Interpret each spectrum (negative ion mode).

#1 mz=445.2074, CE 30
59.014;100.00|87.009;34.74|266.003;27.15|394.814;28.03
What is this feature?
The ion is C21H33O10-. Another ion of the same compound would help confirm this. Estimated probability 0.94. Elutes at 28.5 min.

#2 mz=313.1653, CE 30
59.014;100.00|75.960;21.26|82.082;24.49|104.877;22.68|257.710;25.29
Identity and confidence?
The ion is C16H25O6-. Estimated probability 0.91. Elutes at 29.5 min.

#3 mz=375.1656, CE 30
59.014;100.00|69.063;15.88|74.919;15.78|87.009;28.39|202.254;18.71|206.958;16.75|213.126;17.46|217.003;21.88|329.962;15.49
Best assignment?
The ion is C17H27O9-. Another ion of the same compound would help confirm this. Estimated probability 0.94. Elutes at 27.5 min.

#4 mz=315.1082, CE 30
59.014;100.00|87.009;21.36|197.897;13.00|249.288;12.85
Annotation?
Assigned ions: 87.009 C3H3O3-, 59.014 C2H3O2-. The ion is C14H19O8-. Estimated probability 0.98. Elutes at 29.8 min.

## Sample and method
MS platform: Thermo Orbitrap ID-X Tribrid
Method: negative mode lipidomics, C18
Run type: pooled QC
This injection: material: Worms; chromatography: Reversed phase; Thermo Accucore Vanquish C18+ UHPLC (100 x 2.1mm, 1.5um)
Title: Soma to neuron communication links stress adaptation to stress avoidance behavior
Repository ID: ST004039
